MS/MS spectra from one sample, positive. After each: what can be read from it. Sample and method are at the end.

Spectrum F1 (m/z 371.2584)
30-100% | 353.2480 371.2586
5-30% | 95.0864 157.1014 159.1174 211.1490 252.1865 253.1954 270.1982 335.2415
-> Composition C24H35O3+; not identified further. May be an in-source fragment. RT 366 s.
Annotated peaks: 95.0864 C7H11+; 157.1014 C12H13+; 159.1174 C12H15+; 211.1490 C16H19+; 253.1954 C19H25+; 270.1982 C19H26O+•; 353.2480 C24H33O2+ (H2O lost); 371.2586 C24H35O3+ precursor

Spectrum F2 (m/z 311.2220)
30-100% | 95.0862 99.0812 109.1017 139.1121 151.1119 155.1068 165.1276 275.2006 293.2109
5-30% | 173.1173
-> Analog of FA 18:2;O; mass difference +13.9793, +O -H2. Likely C18H30O4, observed as [M+H]+. The scaffold is a hypothesis. RT 366 s.
Annotated peaks: 95.0862 C7H11+; 99.0812 C6H11O+; 109.1017 C8H13+; 139.1121 C9H15O+; 151.1119 C10H15O+; 165.1276 C11H17O+; 275.2006 C18H27O2+ (2 H2O lost); 293.2109 C18H29O3+ (H2O lost)

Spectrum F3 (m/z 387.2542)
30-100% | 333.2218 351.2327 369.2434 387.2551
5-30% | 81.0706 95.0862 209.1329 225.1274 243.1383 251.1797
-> Composition C24H35O4+; not identified further. RT 366 s.
Annotated peaks: 81.0706 C6H9+; 95.0862 C7H11+; 209.1329 C16H17+; 225.1274 C16H17O+; 243.1383 C16H19O2+; 251.1797 C19H23+; 333.2218 C24H29O+ (3 H2O lost); 351.2327 C24H31O2+ (2 H2O lost); 369.2434 C24H33O3+ (H2O lost); 387.2551 C24H35O4+ precursor

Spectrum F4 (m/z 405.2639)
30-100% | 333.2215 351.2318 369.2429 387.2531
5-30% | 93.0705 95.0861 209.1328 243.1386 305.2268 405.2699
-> Composition C24H37O5+; not identified further. RT 367 s.
Annotated peaks: 93.0705 C7H9+; 95.0861 C7H11+; 209.1328 C16H17+; 243.1386 C16H19O2+; 305.2268 C23H29+; 333.2215 C24H29O+ (H8O4 lost); 351.2318 C24H31O2+ (3 H2O lost); 369.2429 C24H33O3+ (2 H2O lost); 387.2531 C24H35O4+ (H2O lost)

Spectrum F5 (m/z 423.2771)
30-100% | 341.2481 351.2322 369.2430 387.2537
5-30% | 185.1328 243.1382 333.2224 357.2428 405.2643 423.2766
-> Level 3: related to the [M+H]+ ion of a known compound, CCC(CO)OC(=O)CCC(C)C1CCC2C3C(=O)CC4CC(O)CCC4(C)C3CC(=O)C12C, with -C4H6 (-54.0470 Da). Formula C24H38O6, [M+H]+. The link is tentative. RT 371 s.
Annotated peaks: 185.1328 C14H17+; 333.2224 C24H29O+ (H10O5 lost); 341.2481 C23H33O2+ (CH6O4 lost); 351.2322 C24H31O2+ (H8O4 lost); 369.2430 C24H33O3+ (3 H2O lost); 387.2537 C24H35O4+ (2 H2O lost); 405.2643 C24H37O5+ (H2O lost); 423.2766 C24H39O6+ precursor

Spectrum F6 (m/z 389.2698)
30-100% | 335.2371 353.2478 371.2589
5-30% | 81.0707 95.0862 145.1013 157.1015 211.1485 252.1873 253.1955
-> Composition C24H37O4+; not identified further. RT 371 s.
Annotated peaks: 81.0707 C6H9+; 95.0862 C7H11+; 145.1013 C11H13+; 157.1015 C12H13+; 211.1485 C16H19+; 252.1873 C19H24+•; 253.1955 C19H25+; 335.2371 C24H31O+ (3 H2O lost); 353.2478 C24H33O2+ (2 H2O lost); 371.2589 C24H35O3+ (H2O lost)

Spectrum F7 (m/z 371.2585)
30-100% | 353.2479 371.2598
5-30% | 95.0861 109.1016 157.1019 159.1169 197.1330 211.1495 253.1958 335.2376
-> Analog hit: Muricholic acid | CC(CCC(=O)O)C1CCC2C3C(O)C(O)C4CC(O)CCC4(C)C3CCC12C | [M+H-2H2O]+ | delta -2.0157 | -H2. That gives C24H35O3+. Treat the relationship as a lead only. Co-elutes with F6, which gives this ion as a fragment: possibly formed in the source. RT 372 s.
Annotated peaks: 95.0861 C7H11+; 109.1016 C8H13+; 157.1019 C12H13+; 159.1169 C12H15+; 197.1330 C15H17+; 211.1495 C16H19+; 253.1958 C19H25+; 335.2376 C24H31O+ (2 H2O lost); 353.2479 C24H33O2+ (H2O lost); 371.2598 C24H35O3+ precursor

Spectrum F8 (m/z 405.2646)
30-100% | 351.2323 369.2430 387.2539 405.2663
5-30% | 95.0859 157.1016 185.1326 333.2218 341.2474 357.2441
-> Composition C24H37O5+; not identified further. Class: Steroids and steroid derivatives. RT 373 s.
Annotated peaks: 95.0859 C7H11+; 157.1016 C12H13+; 185.1326 C14H17+; 333.2218 C24H29O+ (H8O4 lost); 341.2474 C23H33O2+ (CH2O2 + H2O lost); 351.2323 C24H31O2+ (3 H2O lost); 357.2441 C23H33O3+ (CH4O2 lost); 369.2430 C24H33O3+ (2 H2O lost); 387.2539 C24H35O4+ (H2O lost); 405.2663 C24H37O5+ precursor

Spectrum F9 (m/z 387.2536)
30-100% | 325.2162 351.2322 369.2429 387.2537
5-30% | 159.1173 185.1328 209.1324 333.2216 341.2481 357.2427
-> Composition C24H35O4+; not identified further. RT 373 s.
Annotated peaks: 159.1173 C12H15+; 185.1328 C14H17+; 209.1324 C16H17+; 325.2162 C22H29O2+ (C2H6O2 lost); 333.2216 C24H29O+ (3 H2O lost); 341.2481 C23H33O2+ (CH2O2 lost); 351.2322 C24H31O2+ (2 H2O lost); 357.2427 C23H33O3+ (CH2O lost); 369.2429 C24H33O3+ (H2O lost); 387.2537 C24H35O4+ precursor

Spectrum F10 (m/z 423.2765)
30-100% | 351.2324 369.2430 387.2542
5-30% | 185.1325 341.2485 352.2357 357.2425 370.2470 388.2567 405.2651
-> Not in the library, but it fragments like 3a-7,12-diketo-cholanic-acid (CC(CCC(=O)O)C1CCC2C3C(=O)CC4CC(O)CCC4(C)C3CC(=O)C12C) offset by +18.0106 = +H2O. That gives C24H39O6+. The formula is firmer than the structure. RT 376 s.
Annotated peaks: 185.1325 C14H17+; 341.2485 C23H33O2+ (CH6O4 lost); 351.2324 C24H31O2+ (H8O4 lost); 369.2430 C24H33O3+ (3 H2O lost); 387.2542 C24H35O4+ (2 H2O lost); 405.2651 C24H37O5+ (H2O lost)

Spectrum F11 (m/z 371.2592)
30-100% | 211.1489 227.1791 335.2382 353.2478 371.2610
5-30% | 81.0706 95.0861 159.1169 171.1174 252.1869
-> Level 3: related to the [M+H-2H2O]+ ion of cholic acid, CC(CCC(=O)O)C1CCC2C3C(O)CC4CC(O)CCC4(C)C3CC(O)C12C, with -H2 (-2.0157 Da). That gives C24H35O3+. The scaffold is a hypothesis. RT 377 s.
Annotated peaks: 81.0706 C6H9+; 95.0861 C7H11+; 159.1169 C12H15+; 171.1174 C13H15+; 211.1489 C16H19+; 227.1791 C17H23+; 252.1869 C19H24+•; 335.2382 C24H31O+ (2 H2O lost); 353.2478 C24H33O2+ (H2O lost); 371.2610 C24H35O3+ precursor

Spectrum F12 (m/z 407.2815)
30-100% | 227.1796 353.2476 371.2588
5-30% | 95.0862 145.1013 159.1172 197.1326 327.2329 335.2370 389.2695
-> C24H39O5+; most likely C24H38O5 as [M+H]+. No structure assigned. Class: Steroids and steroid derivatives. RT 378 s.
Annotated peaks: 95.0862 C7H11+; 145.1013 C11H13+; 159.1172 C12H15+; 197.1326 C15H17+; 227.1796 C17H23+; 327.2329 C22H31O2+ (C2H8O3 lost); 335.2370 C24H31O+ (H8O4 lost); 353.2476 C24H33O2+ (3 H2O lost); 371.2588 C24H35O3+ (2 H2O lost); 389.2695 C24H37O4+ (H2O lost)
Chance of each structure for C24H38O5 [M+H]+: 0.21 3-alpha-7-beta-12-keto, CC(CCC(=O)O)C1CCC2C3C(O)CC4CC(O)CCC4(C)C3CC(=O)C12C; 0.06 3alpha,12beta-Dihydroxy-11-oxo-5beta-cholan-24-oic Acid, CC(CCC(=O)O)C1CCC2C3CCC4CC(O)CCC4(C)C3C(=O)C(O)C12C; 0.73 other

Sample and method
Source: Mus musculus
Acquired on: Q Exactive
Study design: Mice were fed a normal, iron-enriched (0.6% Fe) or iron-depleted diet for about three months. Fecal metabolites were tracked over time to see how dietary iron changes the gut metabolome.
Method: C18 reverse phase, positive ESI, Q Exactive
Material: feces
Health: healthy
Extract: methanol-water (4:1)
Dataset: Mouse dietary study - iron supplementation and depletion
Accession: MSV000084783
